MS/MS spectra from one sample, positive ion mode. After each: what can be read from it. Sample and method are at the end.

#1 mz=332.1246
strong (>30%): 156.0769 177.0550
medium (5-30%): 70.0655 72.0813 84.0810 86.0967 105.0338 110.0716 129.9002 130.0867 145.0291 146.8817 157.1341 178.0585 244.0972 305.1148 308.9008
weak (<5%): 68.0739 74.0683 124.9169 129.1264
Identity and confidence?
Ion C16H18N3O5+, likely [M+H]+ of C16H17N3O5; structure open. Confidence 0.91. It comes off at 90 s.
Peak assignments: m/z 70.0655 C4H8N+; m/z 72.0813 C4H10N+; m/z 84.0810 C5H10N+; m/z 86.0967 C5H12N+; m/z 105.0338 C7H5O+; m/z 110.0716 C5H8N3+; m/z 130.0867 C6H12NO2+; m/z 145.0291 C9H5O2+; m/z 156.0769 C6H10N3O2+; m/z 177.0550 C10H9O3+; m/z 244.0972 C14H14NO3+ (C2H4N2O2 lost); m/z 305.1148 C15H17N2O5+ (HCN lost)
Candidates for C16H17N3O5 [M+H]+, with the chance of each: COc1cc(C=CC(=O)NC(Cc2cnc[nH]2)C(=O)O)ccc1O (in silico): 0.18; other: 0.82

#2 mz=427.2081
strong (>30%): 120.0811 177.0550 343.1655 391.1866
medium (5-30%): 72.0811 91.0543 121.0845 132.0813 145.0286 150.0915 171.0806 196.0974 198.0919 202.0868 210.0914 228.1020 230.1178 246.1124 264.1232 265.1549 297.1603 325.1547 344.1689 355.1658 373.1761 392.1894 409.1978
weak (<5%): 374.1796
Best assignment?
Ion C20H31N2O8+, likely [M+H]+ of C20H30N2O8; structure open. Class: Carboxylic acids and derivatives. Confidence 0.98. It comes off at 92 s.
Peak assignments: m/z 72.0811 C4H10N+; m/z 91.0543 C7H7+; m/z 120.0811 C8H10N+; m/z 132.0813 C9H10N+; m/z 145.0286 C9H5O2+; m/z 150.0915 C9H12NO+; m/z 171.0806 C12H11O+; m/z 177.0550 C10H9O3+; m/z 196.0974 C10H14NO3+; m/z 198.0919 C13H12NO+; m/z 202.0868 C12H12NO2+; m/z 210.0914 C14H12NO+; m/z 228.1020 C14H14NO2+; m/z 230.1178 C14H16NO2+; m/z 246.1124 C14H16NO3+; m/z 264.1232 C14H18NO4+; m/z 265.1549 C14H21N2O3+; m/z 297.1603 C18H21N2O2+; m/z 325.1547 C19H21N2O3+; m/z 343.1655 C19H23N2O4+ (CH8O4 lost); m/z 355.1658 C20H23N2O4+ (H8O4 lost); m/z 373.1761 C20H25N2O5+ (3 H2O lost); m/z 391.1866 C20H27N2O6+ (2 H2O lost); m/z 409.1978 C20H29N2O7+ (H2O lost)
Candidates for C20H30N2O8 [M+H]+, with the chance of each: CC(C)C(NC(=O)C(Cc1ccccc1)NCC(=O)C(O)C(O)C(O)CO)C(=O)O (in silico): 0.13; other: 0.87

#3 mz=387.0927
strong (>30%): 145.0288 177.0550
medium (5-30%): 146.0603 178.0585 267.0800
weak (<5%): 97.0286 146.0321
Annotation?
Not annotated. It comes off at 93 s.

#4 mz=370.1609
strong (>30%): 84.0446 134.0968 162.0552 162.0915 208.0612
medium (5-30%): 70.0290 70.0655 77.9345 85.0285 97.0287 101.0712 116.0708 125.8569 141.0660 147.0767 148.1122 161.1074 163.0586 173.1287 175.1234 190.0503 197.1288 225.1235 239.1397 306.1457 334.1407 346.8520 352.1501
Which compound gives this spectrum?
Ion formula probably C16H24N3O7+. Confidence 0.78. It comes off at 97 s.
Peak assignments: m/z 70.0290 C3H4NO+; m/z 70.0655 C4H8N+; m/z 84.0446 C4H6NO+; m/z 85.0285 C4H5O2+; m/z 97.0287 C5H5O2+; m/z 101.0712 C4H9N2O+; m/z 116.0708 C5H10NO2+; m/z 134.0968 C9H12N+; m/z 141.0660 C6H9N2O2+; m/z 147.0767 C5H11N2O3+; m/z 148.1122 C10H14N+; m/z 161.1074 C10H13N2+; m/z 162.0552 C9H8NO2+; m/z 162.0915 C10H12NO+; m/z 173.1287 C8H17N2O2+; m/z 175.1234 C11H15N2+; m/z 190.0503 C10H8NO3+; m/z 197.1288 C10H17N2O2+; m/z 208.0612 C10H10NO4+; m/z 225.1235 C11H17N2O3+; m/z 239.1397 C12H19N2O3+; m/z 306.1457 C15H20N3O4+ (CH2O2 + H2O lost); m/z 334.1407 C16H20N3O5+ (2 H2O lost); m/z 352.1501 C16H22N3O6+ (H2O lost)

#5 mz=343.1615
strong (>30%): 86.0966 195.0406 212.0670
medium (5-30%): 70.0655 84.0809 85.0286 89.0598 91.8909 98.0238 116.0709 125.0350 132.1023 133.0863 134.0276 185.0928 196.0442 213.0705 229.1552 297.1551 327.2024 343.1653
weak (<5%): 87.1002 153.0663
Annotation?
Ion C14H23N4O6+, likely [M+H]+ of C14H22N4O6; structure open. Class: Carboxylic acids and derivatives. Confidence 0.98. It comes off at 97 s.
Peak assignments: m/z 70.0655 C4H8N+; m/z 84.0809 C5H10N+; m/z 85.0286 C4H5O2+; m/z 86.0966 C5H12N+; m/z 89.0598 C4H9O2+; m/z 98.0238 C4H4NO2+; m/z 116.0709 C5H10NO2+; m/z 125.0350 C5H5N2O2+; m/z 132.1023 C6H14NO2+; m/z 133.0863 C6H13O3+; m/z 153.0663 C7H9N2O2+; m/z 185.0928 C8H13N2O3+; m/z 195.0406 C8H7N2O4+; m/z 212.0670 C8H10N3O4+; m/z 229.1552 C11H21N2O3+; m/z 343.1653 C14H23N4O6+ (precursor)

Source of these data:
Species: Homo sapiens
Acquired on: Q Exactive
Preparation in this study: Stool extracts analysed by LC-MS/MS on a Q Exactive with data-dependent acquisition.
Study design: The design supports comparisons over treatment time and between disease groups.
This injection: time: week 14; material: feces; clinical group: Crohn's disease
Dataset: Untargeted Metabolomics Samples UCSD
